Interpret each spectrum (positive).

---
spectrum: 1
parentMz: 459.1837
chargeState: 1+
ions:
  459.1838: 100  # precursor
  357.1157: 52  # C14H22NaO9+
  283.1512: 18  # C13H24NaO5+
  329.1210: 8  # C13H22NaO8+
  358.1204: 8
  159.1020: 6  # C8H15O3+
  325.1621: 4  # C15H26NaO6+
  335.1342: 4  # C14H23O9+
  159.0325: 3
  233.0686: 3
  313.1245: 3  # C13H22NaO7+
  141.0209: 3
  215.0578: 3
  243.1601: 2  # C13H23O4+
  284.1546: 2
  199.0244: 2  # C8H7O6+
-> Likely formula C19H32O11 ([M+Na]+, ion C19H32NaO11+). Confidence 0.98. Eluted at 5.0 min.

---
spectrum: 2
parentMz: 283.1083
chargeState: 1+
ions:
  211.0865: 100  # C13H11N2O+
  167.0604: 91  # C11H7N2+
  283.1070: 65  # precursor
  185.0711: 42  # C11H9N2O+
  235.0883: 26
  239.0818: 23  # C14H11N2O2+
  247.0855: 22  # C16H11N2O+
  265.0973: 18  # C16H13N2O2+
  212.0929: 16
  223.0859: 16  # C14H11N2O+
  195.0551: 14  # C12H7N2O+
  253.0977: 14  # C15H13N2O2+
  123.0815: 12
  193.0775: 11
  186.0525: 11
  225.1019: 11  # C14H13N2O+
  222.0787: 11  # C14H10N2O+•
  219.0923: 10  # C15H11N2+
  168.0637: 10
  207.0896: 9
  236.0924: 9
  206.0819: 8  # C11H12NO3+
  267.1096: 7
  248.0896: 7
  237.0972: 7
  169.0776: 6
  218.0821: 6  # C12H12NO3+
  209.0823: 5
  160.0757: 5  # C10H10NO+
  196.0964: 4
-> Composition C16H15N2O3+; not identified further. Likely class: Harmala alkaloids. Confidence 0.99. Eluted at 4.0 min.

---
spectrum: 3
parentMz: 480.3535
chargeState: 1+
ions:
  206.1024: 100  # C8H16NO5+
  462.3426: 58  # C24H48NO7+
  444.3329: 39  # C24H46NO6+
  463.3455: 24
  204.0863: 23  # C8H14NO5+
  480.3528: 22  # precursor
  342.3010: 22  # C20H40NO3+
  426.3239: 19  # C24H44NO5+
  324.2900: 17
  445.3355: 12
  186.0763: 12  # C8H12NO4+
  282.2793: 10  # C18H36NO+
  207.1062: 10
  188.0918: 8  # C8H14NO4+
  144.0651: 8  # C6H10NO3+
  300.2903: 8  # C18H38NO2+
  384.3125: 8  # C22H42NO4+
  306.2779: 7
  86.0610: 7  # C4H8NO+
  126.0548: 6  # C6H8NO2+
  408.3139: 6
  265.2542: 5
  168.0649: 5  # C8H10NO3+
  170.0804: 5  # C8H12NO3+
  396.3117: 5  # C23H42NO4+
  343.3049: 5
  325.2942: 5
  156.0658: 4  # C7H10NO3+
  97.0283: 4  # C5H5O2+
  318.2999: 4  # C18H40NO3+
  127.0388: 4  # C6H7O3+
  138.0563: 4
-> Likely formula C24H49NO8 ([M+H]+, ion C24H50NO8+). Confidence 0.97. Eluted at 6.3 min.

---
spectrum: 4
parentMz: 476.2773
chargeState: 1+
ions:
  335.2578: 100  # C21H35O3+
  304.2647: 22  # C20H34NO+
  336.2619: 19
  121.1011: 10  # C9H13+
  93.0710: 9
  95.0856: 8  # C7H11+
  261.2216: 7  # C18H29O+
  305.2665: 6
  98.9848: 5  # H4O4P+
  133.1024: 5
  173.0201: 5  # C3H10O6P+
  107.0854: 5  # C8H11+
  81.0697: 4  # C6H9+
  135.1173: 4  # C10H15+
  119.0854: 4  # C9H11+
  109.1023: 4
-> Fragments are those of a lysophosphatidylethanolamine. Mass fits LPE 18:3, C23H42NO7P, as [M+H]+. Eluted at 6.5 min.

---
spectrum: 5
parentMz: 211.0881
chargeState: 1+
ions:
  169.0763: 100  # C11H9N2+
  193.0757: 96  # C13H9N2+
  211.0866: 78  # precursor
  194.0766: 12
  170.0777: 12
  167.0602: 11  # C11H7N2+
  192.0688: 10
  168.0637: 8
  185.0705: 5  # C11H9N2O+
  115.0533: 5
  140.0482: 4
-> 1-acetyl beta carboline, C13H10N2O, [M+H]+, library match (level 2). SMILES CC(=O)c1nccc2c1[nH]c1ccccc12. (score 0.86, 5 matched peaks). Eluted at 5.3 min.

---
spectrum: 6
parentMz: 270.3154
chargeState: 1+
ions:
  270.3156: 100  # precursor
  186.2215: 30  # C12H28N+
  187.2253: 4
  102.1275: 3  # C6H16N+
  184.2045: 2
-> Composition C18H40N+; not identified further. Confidence 1.00. Eluted at 6.7 min.

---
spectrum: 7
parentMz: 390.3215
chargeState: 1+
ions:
  132.0660: 100  # C5H10NO3+
  326.3041: 31  # C20H40NO2+
  86.0595: 26  # C4H8NO+
  344.3167: 22  # C20H42NO3+
  390.3247: 22  # precursor
  372.3108: 19  # C21H42NO4+
  354.3001: 17  # C21H40NO3+
  296.2949: 17  # C19H38NO+
  88.0752: 16  # C4H10NO+
  282.2775: 14
  308.2903: 13
  278.2820: 11
  133.0679: 9
  104.0712: 8  # C4H10NO2+
  336.2879: 7  # C21H38NO2+
  373.3116: 7
  128.0693: 7
  280.3064: 6
  290.2850: 6  # C20H36N+
  324.2903: 6  # C20H38NO2+
  139.0068: 6
  327.3119: 6
  123.0804: 6  # C8H11O+
  149.0251: 6
  100.0776: 5
  325.2915: 5
  109.1024: 5
  169.0144: 4
  270.2834: 4
-> Likely formula C21H43NO5 ([M+H]+, ion C21H44NO5+). Confidence 0.96. Eluted at 6.6 min.
Ranked candidates for C21H43NO5 [M+H]+: CCCCCCCCCCCCCCC(O)C(O)C(CO)NC(C)C(=O)O (in silico) 0.18; something else 0.82

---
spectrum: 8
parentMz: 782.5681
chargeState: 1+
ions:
  184.0733: 100
  782.5660: 36  # precursor
  146.9823: 30  # C2H5NaO4P+
  599.5010: 20
  723.4904: 14  # C39H73NaO8P+
  577.5206: 11  # C37H69O4+
  724.5015: 10
  600.5057: 9
  137.0568: 6  # C6H10NaO2+
  123.0420: 5
  601.5116: 5
  237.1101: 5  # C11H18NaO4+
  209.0756: 4
  327.1422: 4
  578.5349: 4
  86.0966: 4  # C5H12N+
-> Composition C42H82NNaO8P+; not identified further. Confidence 0.97. Eluted at 8.0 min.

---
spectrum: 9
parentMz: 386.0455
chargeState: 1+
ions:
  386.0442: 100  # precursor
  220.0661: 35  # C11H12N2OS+•
  342.0190: 27  # C16H12N3S3+
  163.0381: 16
  175.0330: 13  # C9H7N2S+
  219.0598: 11  # C11H11N2OS+
  176.0396: 11  # C9H8N2S+•
  162.0372: 6  # C9H8NS+
  205.0422: 5  # C10H9N2OS+
  149.0289: 5  # C8H7NS+•
  343.0200: 5
  221.0713: 5
  164.0414: 5
  344.0154: 4
  189.0485: 4  # C10H9N2S+
  177.0092: 3
  177.0432: 3
  190.0578: 3
  315.0069: 3  # C15H11N2S3+
  123.0799: 3  # C8H11O+
  123.0410: 2
  165.9793: 2
  340.0028: 2  # C16H10N3S3+
  298.9793: 2
  328.0040: 2  # C15H10N3S3+
  300.9910: 2  # C14H9N2S3+
  191.0613: 2  # C13H7N2+
  150.0246: 2
  255.1156: 2
  299.9805: 2
  162.0747: 2
  95.0856: 2
  181.0831: 2
  137.0954: 1
  121.0610: 1
-> Likely formula C18H15N3OS3 ([M+H]+, ion C18H16N3OS3+). Confidence 0.97. Eluted at 6.9 min.
Ranked candidates for C18H15N3OS3 [M+H]+: c1ccc2sc(Sc3ccc4nc(N5CCOCC5)sc4c3)nc2c1 (in silico) 0.11; c1ccc2sc(Sc3cc4c(N5CCOCC5)nccc4s3)nc2c1 (in silico) 0.03; something else 0.86

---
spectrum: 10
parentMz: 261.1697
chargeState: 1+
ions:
  159.1017: 100  # C8H15O3+
  141.0198: 26
  85.0650: 18  # C5H9O+
  103.0753: 14  # C5H11O2+
  159.0315: 11
  160.1046: 10
  98.9754: 7
  177.0423: 6
  142.0278: 4
-> Likely formula C13H24O5 ([M+H]+, ion C13H25O5+). Confidence 0.97. Eluted at 5.0 min.

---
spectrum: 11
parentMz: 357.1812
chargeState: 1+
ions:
  267.1125: 100  # C16H15N2O2+
  311.1384: 99  # C18H19N2O3+
  167.0587: 46  # C8H9NO3+•
  235.0865: 35
  185.0712: 33  # C11H9N2O+
  213.0658: 22  # C12H9N2O2+
  265.0955: 22
  268.1151: 21
  312.1431: 17
  247.0857: 15
  211.0854: 15  # C13H11N2O+
  195.0558: 13  # C12H7N2O+
  222.0799: 12  # C14H10N2O+•
  236.0917: 10
  168.0620: 9
  219.0918: 5
  223.0855: 5
  186.0742: 4
  237.1006: 4
  196.0592: 4
  249.1021: 4
-> Likely formula C20H24N2O4 ([M+H]+, ion C20H25N2O4+). Confidence 0.99. Eluted at 4.3 min.

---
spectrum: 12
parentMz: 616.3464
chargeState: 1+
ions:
  313.2737: 100  # C19H37O3+
  188.0919: 46  # C8H14NO4+
  532.3047: 27  # C26H47NO8P+
  314.2761: 21
  514.2945: 13  # C26H45NO7P+
  152.0702: 11  # C8H10NO2+
  206.1018: 9  # C8H16NO5+
  220.0368: 8  # C7H11NO5P+
  533.3076: 8
  122.0601: 7  # C7H8NO+
  170.0813: 7  # C8H12NO3+
  140.0712: 7  # C7H10NO2+
  294.0729: 6  # C10H17NO7P+
  540.0093: 6
  189.0943: 5
  580.3265: 5  # C27H51NO10P+
  562.3144: 4  # C27H49NO9P+
-> Likely formula C27H54NO12P ([M+H]+, ion C27H55NO12P+). Confidence 0.92. Eluted at 6.8 min.
Ranked candidates for C27H54NO12P [M+H]+: CCCCCCCCCCCCCCCC(=O)OCC(O)COP(=O)(O)OCCNCC1(O)OCC(O)C(O)C1O 0.41; CCCCCCCCCCCCCCCC(=O)OC(CO)COP(=O)(O)OCCNCC1(O)OCC(O)C(O)C1O 0.13; something else 0.46

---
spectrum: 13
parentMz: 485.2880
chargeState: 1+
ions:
  313.2741: 100  # C19H37O3+
  314.2781: 25
  155.0108: 11  # C3H8O5P+
  98.9839: 7
  95.0864: 4
-> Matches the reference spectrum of LPG 16:0: C22H45O9P, ion [M+H]+. Eluted at 7.1 min.

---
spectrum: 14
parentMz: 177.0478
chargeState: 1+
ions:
  177.0471: 100  # precursor
  150.0371: 93  # C8H8NS+
  109.0104: 76  # C6H5S+
  136.0211: 45  # C7H6NS+
  175.0322: 18
  117.0563: 18
  124.0200: 14
  151.0376: 13
  135.0140: 8
  110.0127: 8
  91.0555: 6
  106.0636: 6
  134.0057: 5  # C7H4NS+
  149.0233: 5
  123.0135: 4
  144.0693: 4
-> Composition C9H9N2S+; not identified further. May be an in-source fragment. Confidence 0.93. Eluted at 4.7 min.

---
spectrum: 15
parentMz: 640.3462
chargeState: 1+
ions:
  337.2736: 100  # C21H37O3+
  188.0916: 42  # C8H14NO4+
  556.3034: 33  # C28H47NO8P+
  338.2774: 28
  152.0702: 18  # C8H10NO2+
  538.2932: 14  # C28H45NO7P+
  557.3071: 14
  206.1017: 12  # C8H16NO5+
  220.0371: 12  # C7H11NO5P+
  122.0596: 11  # C7H8NO+
  604.3254: 7  # C29H51NO10P+
  140.0709: 7  # C7H10NO2+
  170.0820: 6  # C8H12NO3+
  294.0751: 6
  539.2933: 5
  586.3173: 5  # C29H49NO9P+
  189.0955: 4
  106.0655: 4  # C7H8N+
-> Likely formula C29H54NO12P ([M+H]+, ion C29H55NO12P+). Confidence 0.98. Eluted at 6.6 min.
Ranked candidates for C29H54NO12P [M+H]+: CCCCCC=CCC=CCCCCCCCC(=O)OCC(O)COP(=O)(O)OCCNCC1(O)OCC(O)C(O)C1O 0.44; CCCCCC=CCC=CCCCCCCCC(=O)OC(CO)COP(=O)(O)OCCNCC1(O)OCC(O)C(O)C1O 0.27; Hexosyl LPE 18:2, CCCCCC=CCC=CCCCCCCCC(=O)OC(CO)COP(=O)(O)OCCNC1OC(CO)C(O)C(O)C1O 0.06; something else 0.23

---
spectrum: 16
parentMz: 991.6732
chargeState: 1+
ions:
  496.3396: 100
  184.0740: 23  # C5H15NO4P+
  518.3250: 17
  497.3447: 17
  991.6817: 16  # precursor
  104.1074: 9  # C5H14NO+
  459.2475: 8
  123.0425: 7
  197.0770: 7  # C5H13N2O6+
  478.3310: 6
  237.1103: 5
-> Composition C48H101N2O14P2+; not identified further. Confidence 0.97. Eluted at 7.1 min.

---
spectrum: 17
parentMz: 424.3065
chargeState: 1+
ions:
  424.3061: 100  # precursor
  124.0393: 78  # C6H6NO2+
  122.0229: 4  # C6H4NO2+
  125.0419: 4
-> Composition C24H42NO5+; not identified further. Confidence 0.91. Eluted at 7.0 min.

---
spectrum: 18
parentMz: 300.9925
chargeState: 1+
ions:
  165.9777: 100  # C7H4NS2+
  300.9919: 54  # precursor
  166.9840: 18
  167.9749: 8
-> Likely formula C14H8N2S3 ([M+H]+, ion C14H9N2S3+). Confidence 0.97. Eluted at 7.3 min.
Ranked candidates for C14H8N2S3 [M+H]+: 2-(1,3-benzothiazol-2-ylsulfanyl)-1,3-benzothiazole, c1ccc2sc(Sc3nc4ccccc4s3)nc2c1 0.35; 1-isothiocyanato-4-(4-isothiocyanatophenyl)sulfanylbenzene, S=C=Nc1ccc(Sc2ccc(N=C=S)cc2)cc1 0.06; something else 0.59

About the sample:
Source given for the study: food metagenome
Acquired on: maXis
Preparation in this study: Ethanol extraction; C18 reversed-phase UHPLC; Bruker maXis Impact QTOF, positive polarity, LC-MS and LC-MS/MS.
Sample: extract: ethanol; material: food; method: C18 RP-UHPLC, maXis Impact, positive mode; setting: Amazon food; food: Plantain with butter and sugar
Data set: UrbanizationGradient Foods
